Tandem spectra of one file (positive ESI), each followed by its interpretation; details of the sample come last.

add_spectrum(Title="F1", PrecursorMz=351.0861, Charge="1+", mzs=[287.070, 304.073, 305.080, 315.065, 316.071, 333.075, 334.079, 351.086], intensities=[91, 145, 114, 157, 49, 999, 131, 430], ann=["C19H11O3+ loss of CH2O2 + H2O", "C19H12O4+•", "C19H13O4+ loss of CH2O2", "C20H11O4+ loss of 2 H2O", "", "C20H13O5+ loss of H2O", "", "C20H15O6+ (precursor)"])
-> C20H15O6+; most likely C20H14O6 as [M+H]+. No structure assigned. tR 3.7 min.
Possible structures for C20H14O6 [M+H]+ (probability): 4,7,8,9,10-pentahydroxy-8,9-dihydro-7H-perylen-3-one, O=C1C=Cc2c3ccc(O)c4c3c(c3ccc(O)c1c23)C(O)C(O)C4O, p=0.23; Stemphyltoxin II, O=C1CCC2(O)c3c(ccc(O)c31)-c1ccc(O)c3c1C2C1OC1C3=O, p=0.20; Alteichin, O=C1CC(O)C2c3c(ccc(O)c31)-c1ccc(O)c3c1C2(O)C=CC3=O, p=0.16; other, p=0.41

add_spectrum(Title="F2", PrecursorMz=147.0800, Charge="1+", mzs=[91.054, 103.054, 105.070, 117.070, 118.065, 119.049, 119.068, 119.086, 129.070, 147.080], intensities=[379, 53, 233, 90, 197, 61, 72, 564, 75, 999], ann=["C7H7+ loss of C3H4O", "C8H7+ loss of C2H4O", "C8H9+ loss of C2H2O", "C9H9+ loss of CH2O", "", "C8H7O+ loss of C2H4", "", "C9H11+ loss of CO", "C10H9+ loss of H2O", "C10H11O+ (precursor)"])
-> Composition C10H11O+; not identified further. tR 3.6 min.

add_spectrum(Title="F3", PrecursorMz=477.2832, Charge="1+", mzs=[132.993, 287.070, 315.093, 345.206, 405.242, 423.253, 441.263, 442.267, 459.274, 477.285], intensities=[155, 88, 199, 92, 88, 195, 999, 171, 170, 285], ann=["", "", "", "C21H29O4+", "C27H33O3+ loss of H8O4", "C27H35O4+ loss of 3 H2O", "C27H37O5+ loss of 2 H2O", "", "C27H39O6+ loss of H2O", "C27H41O7+ (precursor)"])
-> Composition C27H41O7+; not identified further. tR 3.7 min.

add_spectrum(Title="F4", PrecursorMz=265.1071, Charge="1+", mzs=[83.049, 97.028, 139.039, 139.075, 167.070, 168.078, 169.081, 203.107, 265.107], intensities=[31, 47, 105, 77, 84, 999, 52, 58, 725], ann=["", "C5H5O2+", "C7H7O3+", "C8H11O2+", "C9H11O3+ loss of C5H6O2", "C9H12O3+•", "", "C13H15O2+ loss of CH2O3", "C14H17O5+ (precursor)"])
-> Composition C14H17O5+; not identified further. tR 3.7 min.

add_spectrum(Title="F5", PrecursorMz=211.1329, Charge="1+", mzs=[57.034, 57.070, 93.070, 107.086, 109.065, 111.080, 125.096, 149.096, 167.107, 168.110], intensities=[142, 40, 130, 213, 84, 200, 189, 63, 999, 71], ann=["C3H5O+", "C4H9+", "C7H9+", "C8H11+", "C7H9O+", "C7H11O+", "C8H13O+ loss of C4H6O2", "C10H13O+ loss of C2H6O2", "C10H15O2+ loss of C2H4O", ""])
-> Composition C12H19O3+; not identified further. tR 3.7 min.

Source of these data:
Source: Alternaria
Instrument: Q Exactive
Time: 3 weeks
Method: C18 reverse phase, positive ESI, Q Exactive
Extract: ethyl acetate
Material: fungal culture extract
Data set: Chemical and Genetic Fungal Diversity
Accession: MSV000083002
